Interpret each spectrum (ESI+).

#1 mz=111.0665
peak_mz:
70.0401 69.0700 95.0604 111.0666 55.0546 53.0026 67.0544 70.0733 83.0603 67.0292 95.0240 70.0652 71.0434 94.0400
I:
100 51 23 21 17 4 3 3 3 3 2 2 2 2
The ion is C4H7N4+. (p = 1.00). Eluted at 428 s.

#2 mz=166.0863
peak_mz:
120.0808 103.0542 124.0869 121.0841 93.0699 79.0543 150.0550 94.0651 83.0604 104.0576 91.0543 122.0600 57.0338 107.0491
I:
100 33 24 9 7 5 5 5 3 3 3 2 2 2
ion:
[C8H10N+ (CH2O2 lost)] [C8H7+ (CH5NO2 lost)] - - [C7H9+ (C2H3NO2 lost)] [C6H7+ (C3H5NO2 lost)] - - - - [C7H7+ (C2H5NO2 lost)] - - [C7H7O+ (C2H5NO lost)]
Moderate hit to Phenylalanine, NC(Cc1ccccc1)C(=O)O; C9H11NO2 as [M+H]+. The formula is firmer than the structure. Eluted at 501 s.

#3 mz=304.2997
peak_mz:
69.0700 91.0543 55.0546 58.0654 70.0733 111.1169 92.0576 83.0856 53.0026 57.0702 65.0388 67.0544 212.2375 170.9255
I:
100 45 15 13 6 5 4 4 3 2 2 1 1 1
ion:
[C5H9+] [C7H7+] [C4H7+] [C3H8N+] - [C8H15+] - - - - - - - -
The ion is C21H38N+. Likely class: Benzene and substituted derivatives. (p = 1.00). Eluted at 462 s.

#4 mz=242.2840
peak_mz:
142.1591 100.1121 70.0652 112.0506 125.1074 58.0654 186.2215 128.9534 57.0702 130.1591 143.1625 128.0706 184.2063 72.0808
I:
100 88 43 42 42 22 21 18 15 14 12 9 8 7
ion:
[C9H20N+] [C6H14N+] - - - [C3H8N+] [C12H28N+ (C4H8 lost)] - [C4H9+] [C8H20N+] - - [C12H26N+ (C4H10 lost)] [C4H10N+]
The ion is C16H36N+. (p = 0.99). Eluted at 483 s.

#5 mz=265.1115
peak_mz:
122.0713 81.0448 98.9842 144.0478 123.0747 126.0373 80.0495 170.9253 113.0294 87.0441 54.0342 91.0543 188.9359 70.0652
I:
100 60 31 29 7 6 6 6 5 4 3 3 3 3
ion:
[C6H8N3+] [C4H5N2+] - [C6H10NOS+] - [C6H8NS+] [C5H6N+] - - - - - - -
The ion is C12H17N4OS+. (p = 0.97). Eluted at 495 s.

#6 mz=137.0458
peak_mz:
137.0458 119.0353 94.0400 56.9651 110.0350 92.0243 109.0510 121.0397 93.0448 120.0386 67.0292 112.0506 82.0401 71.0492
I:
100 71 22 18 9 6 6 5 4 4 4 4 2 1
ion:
[C5H5N4O+ (precursor)] [C5H3N4+ (H2O lost)] [C4H4N3+ (HNCO lost)] - [C4H4N3O+ (HCN lost)] [C4H2N3+ (CH3NO lost)] [C4H5N4+ (CO lost)] - - - [C3H3N2+ (C2H2N2O lost)] - - -
C5H5N4O+; most likely C5H4N4O as [M+H]+. No structure assigned. Likely class: Imidazopyrimidines. (p = 0.92). Eluted at 494 s.
Ranked candidates for C5H4N4O [M+H]+: Allopurinol, Oc1ncnc2n[nH]cc12 (17%); Hypoxanthine, Oc1ncnc2nc[nH]c12 (11%); 3,4-dihydroimidazo[4,5-b]pyrazin-5-one, O=c1cnc2nc[nH]c2[nH]1 (9%); 2-Hydroxypurine, O=c1ncc2[nH]cnc2[nH]1 (8%); 3-hydroxyimidazo[4,5-b]pyrazine, On1cnc2nccnc21 (3%); not listed (52%)

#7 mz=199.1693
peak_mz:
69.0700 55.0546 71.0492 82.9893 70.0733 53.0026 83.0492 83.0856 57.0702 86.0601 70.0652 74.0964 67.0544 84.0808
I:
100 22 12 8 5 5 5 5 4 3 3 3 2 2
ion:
[C5H9+] [C4H7+] [C4H7O+] - - [C3HO+] [C5H7O+] [C6H11+] [C4H9+] - - - - -
The ion is C12H23O2+. (p = 1.00). Eluted at 489 s.

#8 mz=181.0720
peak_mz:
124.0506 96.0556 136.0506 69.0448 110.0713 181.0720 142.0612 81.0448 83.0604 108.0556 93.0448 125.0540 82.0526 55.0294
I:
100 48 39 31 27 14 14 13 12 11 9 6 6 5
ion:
[C5H6N3O+ (C2H3NO lost)] [C4H6N3+ (C3H3NO2 lost)] [C6H6N3O+ (CH3NO lost)] [C3H5N2+] [C5H8N3+ (C2HNO2 lost)] [C7H9N4O2+ (precursor)] [C5H8N3O2+ (C2HN lost)] [C4H5N2+] [C4H7N2+ (C3H2N2O2 lost)] [C5H6N3+ (C2H3NO2 lost)] [C5H5N2+ (C2H4N2O2 lost)] - - [C2H3N2+]
C7H9N4O2+; most likely C7H8N4O2 as [M+H]+. No structure assigned. (p = 1.00). Eluted at 421 s.
Ranked candidates for C7H8N4O2 [M+H]+: Theophylline, Cn1c(=O)c2[nH]cnc2n(C)c1=O (30%); CN1C(=O)CNC(=O)c2[nH]cnc21 (9%); 1,3-dimethyl-7H-purine-2,8-dione, Cn1cc2[nH]c(=O)nc-2n(C)c1=O (7%); 7,9-dimethyl-3H-purine-6,8-dione, Cn1c(=O)n(C)c2c(=O)nc[nH]c21 (5%); not listed (49%)

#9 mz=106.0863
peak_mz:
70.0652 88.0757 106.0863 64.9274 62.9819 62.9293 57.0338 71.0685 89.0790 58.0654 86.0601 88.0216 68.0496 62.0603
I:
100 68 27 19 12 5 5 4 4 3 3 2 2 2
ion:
[C4H8N+ (2 H2O lost)] [C4H10NO+ (H2O lost)] [C4H12NO2+ (precursor)] - - - - - - - - - - [C2H8NO+ (C2H4O lost)]
Diethanolamine, C4H11NO2, [M+H]+, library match (level 2). SMILES OCCNCCO. Eluted at 422 s.

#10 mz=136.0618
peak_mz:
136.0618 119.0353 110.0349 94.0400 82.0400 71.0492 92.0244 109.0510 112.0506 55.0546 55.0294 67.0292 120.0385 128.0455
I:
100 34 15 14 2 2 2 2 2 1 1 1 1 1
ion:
[C5H6N5+ (precursor)] [C5H3N4+ (NH3 lost)] - [C4H4N3+ (CH2N2 lost)] [C3H4N3+ (C2H2N2 lost)] - [C4H2N3+ (CH4N2 lost)] [C4H5N4+ (HCN lost)] - - - - - -
The ion is C5H6N5+. (p = 1.00). Eluted at 497 s.

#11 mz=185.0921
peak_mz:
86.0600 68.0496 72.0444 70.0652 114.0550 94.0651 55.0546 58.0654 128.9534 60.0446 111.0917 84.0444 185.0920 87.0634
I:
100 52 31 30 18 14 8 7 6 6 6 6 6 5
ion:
[C4H8NO+ (C4H5NO2 lost)] [C4H6N+] [C3H6NO+] [C4H8N+] [C5H8NO2+ (C3H5NO lost)] [C6H8N+ (C2H5NO3 lost)] [C4H7+] [C3H8N+] - [C2H6NO+] [C6H11N2+ (C2H2O3 lost)] [C4H6NO+] [C8H13N2O3+ (precursor)] -
C8H13N2O3+; most likely C8H12N2O3 as [M+H]+. No structure assigned. Likely class: Carboxylic acids and derivatives. (p = 0.88). Eluted at 425 s.
Ranked candidates for C8H12N2O3 [M+H]+: S,R,R-cyclo(Ala, OHPro), CC1N=C(O)C2CC(O)CN2C1=O (40%); not listed (60%)

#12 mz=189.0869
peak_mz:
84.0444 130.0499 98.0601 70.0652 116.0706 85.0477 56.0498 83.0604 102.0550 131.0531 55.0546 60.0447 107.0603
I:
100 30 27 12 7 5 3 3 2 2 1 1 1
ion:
[C4H6NO+] [C5H8NO3+ (C2H5NO lost)] - - - - [C3H6N+] [C4H7N2+] - - - [C2H6NO+] -
Tentative: Aceglutamide (C7H12N2O4, [M+H]+), CC(O)=NC(CCC(=N)O)C(=O)O, or a close isomer. Class: Organic acids and derivatives > Carboxylic acids and derivatives. Eluted at 478 s.

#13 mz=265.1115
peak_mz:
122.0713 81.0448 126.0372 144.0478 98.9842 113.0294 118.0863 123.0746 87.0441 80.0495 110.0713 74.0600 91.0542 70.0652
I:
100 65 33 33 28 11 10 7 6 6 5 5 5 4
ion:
[C6H8N3+] [C4H5N2+] [C6H8NS+] [C6H10NOS+] - - - - - [C5H6N+] - - - -
[M]+ of C12H17N4OS. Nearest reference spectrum Thiamine, N=c1[nH]c(C)ncc1C[n+]1csc(CCO)c1C; the fit is partial, so an isomer is as likely. Class: Diazines. Eluted at 466 s.

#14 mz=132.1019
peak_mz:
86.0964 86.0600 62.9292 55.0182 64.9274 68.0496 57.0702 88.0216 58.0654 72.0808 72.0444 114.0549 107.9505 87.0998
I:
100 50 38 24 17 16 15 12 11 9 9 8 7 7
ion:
[C5H12N+ (CH2O2 lost)] [C4H8NO+ (C2H6O lost)] - [C3H3O+ (C3H11NO lost)] - [C4H6N+ (C2H8O2 lost)] [C4H9+ (C2H5NO2 lost)] - [C3H8N+ (C3H6O2 lost)] [C4H10N+ (C2H4O2 lost)] [C3H6NO+ (C3H8O lost)] - - -
C6H14NO2+; most likely C6H13NO2 as [M+H]+. No structure assigned. (p = 0.93). Eluted at 502 s.

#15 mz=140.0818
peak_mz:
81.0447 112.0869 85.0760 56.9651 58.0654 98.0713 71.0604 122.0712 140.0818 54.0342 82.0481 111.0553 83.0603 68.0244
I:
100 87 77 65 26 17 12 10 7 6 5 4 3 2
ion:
[C4H5N2+ (C2H5NO lost)] [C5H10N3+ (CO lost)] [C4H9N2+ (C2HNO lost)] - [C3H8N+ (C3H2N2O lost)] [C4H8N3+ (C2H2O lost)] [C3H7N2+ (C3H3NO lost)] [C6H8N3+ (H2O lost)] [C6H10N3O+ (precursor)] [C3H4N+ (C3H6N2O lost)] - - - -
The ion is C6H10N3O+. (p = 0.99). Eluted at 438 s.

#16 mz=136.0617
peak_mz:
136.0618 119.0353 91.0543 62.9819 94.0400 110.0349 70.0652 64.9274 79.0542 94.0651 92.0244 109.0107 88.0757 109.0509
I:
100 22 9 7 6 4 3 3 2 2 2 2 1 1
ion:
[C5H6N5+ (precursor)] [C5H3N4+ (NH3 lost)] - - [C4H4N3+ (CH2N2 lost)] - - - - - [C4H2N3+ (CH4N2 lost)] - - [C4H5N4+ (HCN lost)]
The ion is C5H6N5+. (p = 1.00). Eluted at 475 s.

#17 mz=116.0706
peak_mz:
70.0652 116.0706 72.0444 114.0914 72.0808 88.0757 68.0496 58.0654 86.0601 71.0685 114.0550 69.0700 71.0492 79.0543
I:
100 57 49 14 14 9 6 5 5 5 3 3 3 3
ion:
[C4H8N+ (CH2O2 lost)] [C5H10NO2+ (precursor)] [C3H6NO+ (C2H4O lost)] - [C4H10N+ (CO2 lost)] [C4H10NO+ (CO lost)] [C4H6N+ (CH4O2 lost)] [C3H8N+ (C2H2O2 lost)] [C4H8NO+ (CH2O lost)] - - - - -
The ion is C5H10NO2+. Likely class: Carboxylic acids and derivatives. (p = 1.00). Eluted at 424 s.

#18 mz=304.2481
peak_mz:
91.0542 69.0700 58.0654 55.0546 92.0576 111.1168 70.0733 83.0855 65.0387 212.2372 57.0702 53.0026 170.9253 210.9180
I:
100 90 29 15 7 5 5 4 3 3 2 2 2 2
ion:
[C7H7+] [C5H9+] - [C4H7+] - [C8H15+] - - - - - - - -
The ion is C16H34NO4+. Likely class: Carboxylic acids and derivatives. (p = 1.00). Eluted at 498 s.

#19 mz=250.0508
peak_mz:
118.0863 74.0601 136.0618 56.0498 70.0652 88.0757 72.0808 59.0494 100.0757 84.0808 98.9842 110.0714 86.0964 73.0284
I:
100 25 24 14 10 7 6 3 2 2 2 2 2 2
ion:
[C5H12NO2+] [C3H8NO+] - [C3H6N+] [C4H8N+] [C4H10NO+] [C4H10N+] - - - - - - -
The ion is C7H17KNO4S+. Another ion of the same compound would help confirm this. (p = 0.92). Eluted at 476 s.

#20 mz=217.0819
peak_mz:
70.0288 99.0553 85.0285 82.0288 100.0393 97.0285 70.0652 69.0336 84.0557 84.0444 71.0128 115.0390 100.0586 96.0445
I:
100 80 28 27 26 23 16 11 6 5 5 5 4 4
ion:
[C3H4NO+] [C4H7N2O+] [C4H5O2+] [C4H4NO+] [C4H6NO2+] [C5H5O2+] [C4H8N+] [C4H5O+] - [C4H6NO+] [C3H3O2+] [C5H7O3+] - [C5H6NO+]
The ion is C8H13N2O5+. (p = 0.99). Eluted at 487 s.

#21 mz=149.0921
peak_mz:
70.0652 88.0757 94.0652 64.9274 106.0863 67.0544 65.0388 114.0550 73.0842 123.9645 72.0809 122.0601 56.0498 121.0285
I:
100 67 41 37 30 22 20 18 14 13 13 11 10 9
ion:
[C4H8N+ (CH5NO3 lost)] [C4H10NO+ (CH3NO2 lost)] - - [C4H12NO2+ (HNCO lost)] - - [C5H8NO2+ (H2O + NH3 lost)] - - [C4H10N+ (CH3NO3 lost)] - [C3H6N+ (C2H7NO3 lost)] -
C5H13N2O3+; most likely C5H12N2O3 as [M+H]+. No structure assigned. (p = 0.91). Eluted at 469 s.

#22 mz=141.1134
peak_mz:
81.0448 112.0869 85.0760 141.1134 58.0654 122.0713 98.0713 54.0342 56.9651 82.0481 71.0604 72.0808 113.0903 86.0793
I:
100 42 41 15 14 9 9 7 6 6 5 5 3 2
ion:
[C4H5N2+ (C2H8N2 lost)] [C5H10N3+ (CH3N lost)] [C4H9N2+ (C2H4N2 lost)] [C6H13N4+ (precursor)] [C3H8N+ (C3H5N3 lost)] - [C4H8N3+ (C2H5N lost)] [C3H4N+ (C3H9N3 lost)] - - [C3H7N2+ (C3H6N2 lost)] [C4H10N+ (C2H3N3 lost)] - -
The ion is C6H13N4+. (p = 1.00). Eluted at 435 s.
Ranked candidates for C6H12N4 [M+H]+: Methenamine, C1N2CN3CN1CN(C2)C3 (16%); 1,3,5,7-tetrazatricyclo[5.1.1.13,5]decane, C1N2CN1CN1CN(C1)C2 (8%); 1,3,5-triazatricyclo[3.3.1.03,7]nonan-7-amine, NC12CN3CN(CN1C3)C2 (3%); not listed (73%)

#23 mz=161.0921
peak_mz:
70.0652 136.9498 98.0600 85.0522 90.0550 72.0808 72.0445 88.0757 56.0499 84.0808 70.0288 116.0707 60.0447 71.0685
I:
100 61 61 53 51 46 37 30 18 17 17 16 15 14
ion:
[C4H8N+ (C2H5NO3 lost)] - [C5H8NO+ (CH5NO2 lost)] - [C3H8NO2+ (C3H5NO lost)] [C4H10N+ (C2H3NO3 lost)] [C3H6NO+ (C3H7NO2 lost)] [C4H10NO+ (C2H3NO2 lost)] [C3H6N+] [C5H10N+ (CH3NO3 lost)] [C3H4NO+ (C3H9NO2 lost)] [C5H10NO2+ (CH3NO lost)] [C2H6NO+] -
The ion is C6H13N2O3+. (p = 0.96). Eluted at 479 s.

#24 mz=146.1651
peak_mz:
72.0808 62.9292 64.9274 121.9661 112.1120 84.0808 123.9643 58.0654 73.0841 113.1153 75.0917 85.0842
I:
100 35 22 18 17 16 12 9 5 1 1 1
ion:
[C4H10N+ (piece *CCCCN)] - - - - - - [C3H8N+ (C4H12N2 lost)] - - - -
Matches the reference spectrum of spermidine. Formula C7H19N3, ion [M+H]+, structure NCCCCNCCCN. Eluted at 498 s.

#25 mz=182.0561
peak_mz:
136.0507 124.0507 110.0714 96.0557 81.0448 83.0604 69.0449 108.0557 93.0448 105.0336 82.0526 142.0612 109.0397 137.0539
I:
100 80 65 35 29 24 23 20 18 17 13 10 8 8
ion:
[C6H6N3O+ (CH2O2 lost)] [C5H6N3O+ (C2H2O2 lost)] [C5H8N3+ (C2O3 lost)] [C4H6N3+ (C3H2O3 lost)] [C4H5N2+] [C4H7N2+ (C3HNO3 lost)] [C3H5N2+] [C5H6N3+ (C2H2O3 lost)] [C5H5N2+ (C2H3NO3 lost)] - - - [C5H5N2O+ (C2H3NO2 lost)] -
C7H8N3O3+; most likely C7H7N3O3 as [M+H]+. No structure assigned. Likely class: Carboxylic acids and derivatives. (p = 0.80). Eluted at 426 s.
Ranked candidates for C7H7N3O3 [M+H]+: O=C(O)C1Cc2cncn2C(=O)N1 (31%); 4-(1H-imidazol-5-ylmethyl)-1,3-oxazolidine-2,5-dione, O=C1NC(Cc2cnc[nH]2)C(=O)O1 (3%); O=C1NC(C(=O)O)Cc2[nH]cnc21 (in silico) (3%); not listed (63%)

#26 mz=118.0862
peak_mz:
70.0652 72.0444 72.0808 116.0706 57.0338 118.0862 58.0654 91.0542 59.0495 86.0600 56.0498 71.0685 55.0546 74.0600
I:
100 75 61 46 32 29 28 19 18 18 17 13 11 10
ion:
[C4H8N+ (CH4O2 lost)] [C3H6NO+ (C2H6O lost)] [C4H10N+ (CH2O2 lost)] - [C3H5O+ (C2H7NO lost)] [C5H12NO2+ (precursor)] [C3H8N+ (C2H4O2 lost)] - [C3H7O+ (C2H5NO lost)] [C4H8NO+ (CH4O lost)] [C3H6N+ (C2H6O2 lost)] - [C4H7+ (CH5NO2 lost)] [C3H8NO+ (C2H4O lost)]
The ion is C5H12NO2+. (p = 1.00). Eluted at 424 s.

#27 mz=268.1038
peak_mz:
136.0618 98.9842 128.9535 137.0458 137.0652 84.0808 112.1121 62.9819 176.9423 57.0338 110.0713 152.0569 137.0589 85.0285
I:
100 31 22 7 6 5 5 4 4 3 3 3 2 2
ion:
[C5H6N5+] - - [C5H5N4O+] - [C5H10N+] [C7H14N+] - - - - - - -
C10H14N5O4+; most likely C10H13N5O4 as [M+H]+. No structure assigned. (p = 0.94). Eluted at 449 s.
Ranked candidates for C10H13N5O4 [M+H]+: Adenosine, Nc1ncnc2c1ncn2C1OC(CO)C(O)C1O (26%); 2-(6-aminopurin-9-yl)oxane-3,4,5-triol, Nc1ncnc2c1ncn2C1OCC(O)C(O)C1O (6%); 2-(hydroxymethyl)-5-(2-imino-1H-purin-9-yl)oxolane-3,4-diol, N=c1nc2c(c[nH]1)ncn2C1OC(CO)C(O)C1O (5%); not listed (63%)

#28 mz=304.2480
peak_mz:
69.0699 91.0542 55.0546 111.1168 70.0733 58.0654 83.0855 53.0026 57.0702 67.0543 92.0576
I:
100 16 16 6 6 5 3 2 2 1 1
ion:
[C5H9+] [C7H7+] [C4H7+] [C8H15+] - - - - - - -
The ion is C16H34NO4+. Likely class: Carboxylic acids and derivatives. (p = 1.00). Eluted at 454 s.

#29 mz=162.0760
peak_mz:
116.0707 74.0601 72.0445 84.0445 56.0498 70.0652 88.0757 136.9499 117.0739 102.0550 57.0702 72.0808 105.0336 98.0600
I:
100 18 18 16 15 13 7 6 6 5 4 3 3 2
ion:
[C5H10NO2+ (CH2O2 lost)] [C3H8NO+ (C3H4O3 lost)] [C3H6NO+ (C3H6O3 lost)] - [C3H6N+] [C4H8N+ (C2H4O4 lost)] [C4H10NO+ (C2H2O3 lost)] - - [C4H8NO2+ (C2H4O2 lost)] - [C4H10N+ (C2H2O4 lost)] - [C5H8NO+ (CH2O2 + H2O lost)]
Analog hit: Bicine | O=C(O)CN(CCO)CCO | [M+H]+ | delta -2.0157 | -H2. 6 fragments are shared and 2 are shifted. Ion C6H12NO4+, neutral C6H11NO4. Likely change: two fewer hydrogens (one more ring or double bond). The link is tentative. Eluted at 433 s.

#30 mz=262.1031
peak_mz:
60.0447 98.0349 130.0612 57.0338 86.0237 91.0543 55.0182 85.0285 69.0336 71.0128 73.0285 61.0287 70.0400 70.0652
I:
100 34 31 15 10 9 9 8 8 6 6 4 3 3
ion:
[C2H6NO+] [C3H4N3O+] [C4H8N3O2+] [C3H5O+] [C3H4NO2+] [C7H7+] [C3H3O+] [C4H5O2+] [C4H5O+] [C3H3O2+] [C3H5O2+] - - -
C9H16N3O6+; most likely C9H15N3O6 as [M+H]+. No structure assigned. (p = 0.91). Eluted at 448 s.

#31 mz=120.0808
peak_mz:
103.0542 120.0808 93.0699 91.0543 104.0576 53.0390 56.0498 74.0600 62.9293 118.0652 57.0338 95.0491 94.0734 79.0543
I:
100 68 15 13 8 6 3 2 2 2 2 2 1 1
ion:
[C8H7+ (NH3 lost)] [C8H10N+ (precursor)] [C7H9+ (HCN lost)] [C7H7+ benzyl/tropylium] - [C4H5+ (C4H5N lost)] - - - - - - - [C6H7+ (C2H3N lost)]
[M+H-H2O]+ of Phenylethanolamine (C8H11NO); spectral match. NCC(O)c1ccccc1. Class: Organonitrogen compounds. Eluted at 492 s.

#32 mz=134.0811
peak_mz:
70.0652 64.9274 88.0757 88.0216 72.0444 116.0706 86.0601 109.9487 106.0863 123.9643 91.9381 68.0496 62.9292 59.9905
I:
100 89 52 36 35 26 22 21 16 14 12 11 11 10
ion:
[C4H8N+ (CH2O2 + H2O lost)] - [C4H10NO+ (CH2O2 lost)] - [C3H6NO+ (C2H6O2 lost)] [C5H10NO2+ (H2O lost)] [C4H8NO+ (CH4O2 lost)] - [C4H12NO2+ (CO lost)] - - [C4H6N+ (CH6O3 lost)] - -
The ion is C5H12NO3+. Another ion of the same compound would help confirm this. (p = 0.97). Eluted at 452 s.

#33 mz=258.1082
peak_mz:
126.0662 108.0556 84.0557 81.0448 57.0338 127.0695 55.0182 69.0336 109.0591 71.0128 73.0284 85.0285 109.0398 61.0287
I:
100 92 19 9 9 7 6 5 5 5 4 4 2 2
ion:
[C5H8N3O+] [C5H6N3+] [C3H6N3+] [C4H5N2+] [C3H5O+] - [C3H3O+] [C4H5O+] - [C3H3O2+] [C3H5O2+] [C4H5O2+] - -
C10H16N3O5+; most likely C10H15N3O5 as [M+H]+. No structure assigned. (p = 0.99). Eluted at 449 s.
Ranked candidates for C10H15N3O5 [M+H]+: CC(=O)c1ncn(C2OC(CO)C(O)C2O)c1N (in silico) (15%); CC(=O)c1c[nH]c(=N)n1C1OC(CO)C(O)C1O (in silico) (3%); not listed (82%)

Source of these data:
Organism: Escherichia coli
Instrument: Exactive (Thermo Scientific)
Project: MetaboLights MTBLS464 - GNPS Untargeted Metabolomics To Ascertain Antibiotic Modes of Action
Tags: Escherichia coli
MassIVE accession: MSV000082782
